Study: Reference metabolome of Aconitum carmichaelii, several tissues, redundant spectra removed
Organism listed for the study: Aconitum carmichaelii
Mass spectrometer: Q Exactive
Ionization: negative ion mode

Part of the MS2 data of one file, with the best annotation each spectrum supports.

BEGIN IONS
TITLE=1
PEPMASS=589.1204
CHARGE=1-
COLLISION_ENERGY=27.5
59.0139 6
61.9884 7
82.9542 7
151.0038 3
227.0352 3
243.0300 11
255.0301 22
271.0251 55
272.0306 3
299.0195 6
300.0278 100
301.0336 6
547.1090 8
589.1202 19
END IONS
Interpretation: Ion C27H25O15-, likely [M-H]- of C27H26O15; structure open. Class: Flavonoids.
Annotated peaks: 59.0139 C2H3O2- | 243.0300 C13H7O5- | 300.0278 C15H8O7-• | 547.1090 C25H23O14- loss of C2H2O | 589.1202 C27H25O15- precursor
Chance of each structure for C27H26O15 [M-H]-: Quercetin 3-(2'',3'',4''-triacetylgalactoside), CC(=O)OC1C(CO)OC(Oc2c(-c3ccc(O)c(O)c3)oc3cc(O)cc(O)c3c2=O)C(OC(C)=O)C1OC(C)=O (8%) | CC(=O)OCC1OC(Oc2c(-c3ccc(O)c(O)c3)oc3cc(O)cc(O)c3c2=O)C(OC(C)=O)C(OC(C)=O)C1O (in silico) (3%) | none of these (89%)

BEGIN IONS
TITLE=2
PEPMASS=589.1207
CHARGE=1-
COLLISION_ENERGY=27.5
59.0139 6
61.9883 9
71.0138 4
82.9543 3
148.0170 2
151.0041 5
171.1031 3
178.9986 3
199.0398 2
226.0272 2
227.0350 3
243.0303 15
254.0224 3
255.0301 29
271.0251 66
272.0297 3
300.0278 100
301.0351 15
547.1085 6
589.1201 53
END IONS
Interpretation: Ion C27H25O15-, likely [M-H]- of C27H26O15; structure open.
Annotated peaks: 59.0139 C2H3O2- | 243.0303 C13H7O5- | 300.0278 C15H8O7-• | 301.0351 C15H9O7- | 547.1085 C25H23O14- loss of C2H2O | 589.1201 C27H25O15- precursor
Chance of each structure for C27H26O15 [M-H]-: Quercetin 3-(2'',3'',4''-triacetylgalactoside), CC(=O)OC1C(CO)OC(Oc2c(-c3ccc(O)c(O)c3)oc3cc(O)cc(O)c3c2=O)C(OC(C)=O)C1OC(C)=O (8%) | CC(=O)OCC1OC(Oc2c(-c3ccc(O)c(O)c3)oc3cc(O)cc(O)c3c2=O)C(OC(C)=O)C(OC(C)=O)C1O (in silico) (3%) | none of these (89%)

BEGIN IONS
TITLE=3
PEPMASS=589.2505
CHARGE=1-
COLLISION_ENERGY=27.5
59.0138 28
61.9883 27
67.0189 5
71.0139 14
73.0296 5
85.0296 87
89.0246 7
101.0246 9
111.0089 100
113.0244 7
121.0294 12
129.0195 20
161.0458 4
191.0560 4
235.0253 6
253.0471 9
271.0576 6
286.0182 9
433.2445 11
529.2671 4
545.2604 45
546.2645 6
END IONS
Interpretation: Composition C27H41O14-; not identified further.
Annotated peaks: 59.0138 C2H3O2- | 67.0189 C4H3O- | 71.0139 C3H3O2- | 73.0296 C3H5O2- | 85.0296 C4H5O2- | 89.0246 C3H5O3- | 101.0246 C4H5O3- | 111.0089 C5H3O3- | 113.0244 C5H5O3- | 121.0294 C7H5O2- | 129.0195 C5H5O4- | 161.0458 C6H9O5- | 191.0560 C7H11O6- | 235.0253 C11H7O6- | 433.2445 C21H37O9- | 545.2604 C26H41O12- loss of CO2

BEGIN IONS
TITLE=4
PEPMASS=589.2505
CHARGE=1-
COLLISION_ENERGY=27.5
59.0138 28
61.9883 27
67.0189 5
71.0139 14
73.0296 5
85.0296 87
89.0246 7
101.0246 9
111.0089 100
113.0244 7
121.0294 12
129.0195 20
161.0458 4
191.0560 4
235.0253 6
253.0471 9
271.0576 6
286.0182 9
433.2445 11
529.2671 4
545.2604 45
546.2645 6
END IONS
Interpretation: Composition C27H41O14-; not identified further.
Annotated peaks: 59.0138 C2H3O2- | 67.0189 C4H3O- | 71.0139 C3H3O2- | 73.0296 C3H5O2- | 85.0296 C4H5O2- | 89.0246 C3H5O3- | 101.0246 C4H5O3- | 111.0089 C5H3O3- | 113.0244 C5H5O3- | 121.0294 C7H5O2- | 129.0195 C5H5O4- | 161.0458 C6H9O5- | 191.0560 C7H11O6- | 235.0253 C11H7O6- | 433.2445 C21H37O9- | 545.2604 C26H41O12- loss of CO2

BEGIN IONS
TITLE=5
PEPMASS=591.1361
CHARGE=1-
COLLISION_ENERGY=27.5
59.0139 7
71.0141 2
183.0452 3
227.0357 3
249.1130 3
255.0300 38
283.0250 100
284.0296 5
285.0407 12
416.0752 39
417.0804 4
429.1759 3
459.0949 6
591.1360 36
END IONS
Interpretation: Ion C27H27O15-, likely [M-H]- of C27H28O15; structure open. Class: Flavonoids.
Annotated peaks: 59.0139 C2H3O2- | 285.0407 C15H9O6- | 416.0752 C20H16O10-• | 459.0949 C22H19O11- | 591.1360 C27H27O15- precursor

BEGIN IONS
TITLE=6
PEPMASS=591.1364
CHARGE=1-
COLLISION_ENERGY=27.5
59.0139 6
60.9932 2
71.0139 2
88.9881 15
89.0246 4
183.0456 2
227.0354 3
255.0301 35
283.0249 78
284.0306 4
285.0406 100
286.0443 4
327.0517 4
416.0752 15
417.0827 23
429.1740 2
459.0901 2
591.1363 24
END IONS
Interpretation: Ion C27H27O15-, likely [M-H]- of C27H28O15; structure open. Class: Flavonoids.
Annotated peaks: 59.0139 C2H3O2- | 88.9881 C2HO4- | 285.0406 C15H9O6- | 327.0517 C17H11O7- | 416.0752 C20H16O10-• | 417.0827 C20H17O10- | 591.1363 C27H27O15- precursor

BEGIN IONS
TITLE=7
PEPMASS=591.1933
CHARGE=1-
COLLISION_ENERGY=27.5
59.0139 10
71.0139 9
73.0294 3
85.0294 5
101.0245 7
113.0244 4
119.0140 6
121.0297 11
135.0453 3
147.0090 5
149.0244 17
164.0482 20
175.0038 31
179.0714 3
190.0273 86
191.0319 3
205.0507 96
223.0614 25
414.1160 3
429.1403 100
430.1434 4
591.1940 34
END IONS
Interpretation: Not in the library, but it fragments like Sibiricose A1 (COc1cc(C=CC(=O)OCC2OC(OC3(CO)OC(CO)C(O)C3O)C(O)C(O)C2O)cc(OC)c1O) offset by +44.0262 = +C2H4O. So [M-H]- of C25H36O16. Treat the relationship as a lead only.
Annotated peaks: 59.0139 C2H3O2- | 71.0139 C3H3O2- | 85.0294 C4H5O2- | 101.0245 C4H5O3- | 113.0244 C5H5O3- | 121.0297 C7H5O2- | 135.0453 C8H7O2- | 149.0244 C8H5O3- | 164.0482 C9H8O3-• | 179.0714 C10H11O3- | 190.0273 C10H6O4-• | 205.0507 C11H9O4- | 223.0614 C11H11O5- | 591.1940 C25H35O16- precursor

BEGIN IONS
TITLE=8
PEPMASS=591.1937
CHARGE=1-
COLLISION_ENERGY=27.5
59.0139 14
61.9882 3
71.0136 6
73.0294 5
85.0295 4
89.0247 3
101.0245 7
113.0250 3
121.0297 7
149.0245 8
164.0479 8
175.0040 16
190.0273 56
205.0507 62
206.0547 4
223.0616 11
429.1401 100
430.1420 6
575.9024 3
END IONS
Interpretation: Ion C25H35O16-, likely [M-H]- of C25H36O16; structure open.
Annotated peaks: 59.0139 C2H3O2- | 71.0136 C3H3O2- | 73.0294 C3H5O2- | 85.0295 C4H5O2- | 101.0245 C4H5O3- | 121.0297 C7H5O2- | 149.0245 C8H5O3- | 190.0273 C10H6O4-• | 205.0507 C11H9O4- | 223.0616 C11H11O5- | 429.1401 C19H25O11-

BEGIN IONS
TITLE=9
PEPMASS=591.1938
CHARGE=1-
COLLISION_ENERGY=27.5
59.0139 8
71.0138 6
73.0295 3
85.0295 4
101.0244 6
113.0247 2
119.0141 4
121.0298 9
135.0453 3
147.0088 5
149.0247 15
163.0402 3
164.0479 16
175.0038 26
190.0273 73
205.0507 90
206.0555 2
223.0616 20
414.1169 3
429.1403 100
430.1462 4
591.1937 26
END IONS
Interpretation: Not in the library, but it fragments like Sibiricose A1 (COc1cc(C=CC(=O)OCC2OC(OC3(CO)OC(CO)C(O)C3O)C(O)C(O)C2O)cc(OC)c1O) offset by +44.0262 = +C2H4O. So [M-H]- of C25H36O16. The formula is firmer than the structure.
Annotated peaks: 59.0139 C2H3O2- | 71.0138 C3H3O2- | 85.0295 C4H5O2- | 101.0244 C4H5O3- | 113.0247 C5H5O3- | 121.0298 C7H5O2- | 135.0453 C8H7O2- | 149.0247 C8H5O3- | 163.0402 C9H7O3- | 164.0479 C9H8O3-• | 190.0273 C10H6O4-• | 205.0507 C11H9O4- | 223.0616 C11H11O5- | 591.1937 C25H35O16- precursor

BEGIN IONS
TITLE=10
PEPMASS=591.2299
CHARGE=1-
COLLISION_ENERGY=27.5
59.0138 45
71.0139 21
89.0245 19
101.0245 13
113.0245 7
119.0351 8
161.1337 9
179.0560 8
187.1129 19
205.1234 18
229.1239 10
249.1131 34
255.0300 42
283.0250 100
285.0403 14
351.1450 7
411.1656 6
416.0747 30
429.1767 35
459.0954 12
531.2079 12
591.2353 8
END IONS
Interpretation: Composition C26H39O15-; not identified further.
Annotated peaks: 59.0138 C2H3O2- | 71.0139 C3H3O2- | 89.0245 C3H5O3- | 101.0245 C4H5O3- | 113.0245 C5H5O3- | 119.0351 C4H7O4- | 161.1337 C12H17- | 179.0560 C6H11O6- | 187.1129 C13H15O- | 205.1234 C13H17O2- | 229.1239 C15H17O2- | 249.1131 C14H17O4- | 285.0403 C15H9O6- | 351.1450 C18H23O7- | 411.1656 C20H27O9- | 429.1767 C20H29O10- | 531.2079 C24H35O13- loss of C2H4O2 | 591.2353 C26H39O15- precursor

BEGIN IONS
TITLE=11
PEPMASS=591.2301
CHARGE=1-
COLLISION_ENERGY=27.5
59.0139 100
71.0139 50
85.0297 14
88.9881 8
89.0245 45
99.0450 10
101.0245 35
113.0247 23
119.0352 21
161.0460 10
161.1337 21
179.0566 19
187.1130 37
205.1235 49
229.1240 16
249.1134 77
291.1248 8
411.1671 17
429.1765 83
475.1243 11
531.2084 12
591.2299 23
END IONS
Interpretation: Composition C26H39O15-; not identified further.
Annotated peaks: 59.0139 C2H3O2- | 71.0139 C3H3O2- | 85.0297 C4H5O2- | 88.9881 C2HO4- | 89.0245 C3H5O3- | 99.0450 C5H7O2- | 101.0245 C4H5O3- | 113.0247 C5H5O3- | 119.0352 C4H7O4- | 161.0460 C6H9O5- | 161.1337 C12H17- | 179.0566 C6H11O6- | 187.1130 C13H15O- | 205.1235 C13H17O2- | 229.1240 C15H17O2- | 249.1134 C14H17O4- | 291.1248 C16H19O5- | 411.1671 C20H27O9- | 429.1765 C20H29O10- | 475.1243 C23H23O11- | 531.2084 C24H35O13- loss of C2H4O2 | 591.2299 C26H39O15- precursor

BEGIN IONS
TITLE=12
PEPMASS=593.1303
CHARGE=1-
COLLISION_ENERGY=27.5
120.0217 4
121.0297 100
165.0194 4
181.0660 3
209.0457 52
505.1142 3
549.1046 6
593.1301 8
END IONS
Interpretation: Ion C30H25O13-, likely [M-H]- of C30H26O13; structure open.
Annotated peaks: 121.0297 C7H5O2- | 165.0194 C8H5O4- | 209.0457 C10H9O5- | 549.1046 C28H21O12- loss of C2H4O | 593.1301 C30H25O13- precursor
Chance of each structure for C30H26O13 [M-H]-: O=C(O)c1ccc(C(=O)OCCOC(=O)c2ccc(C(=O)OCCOC(=O)c3ccc(C(=O)OCCO)cc3)cc2)cc1 (29%) | none of these (71%)
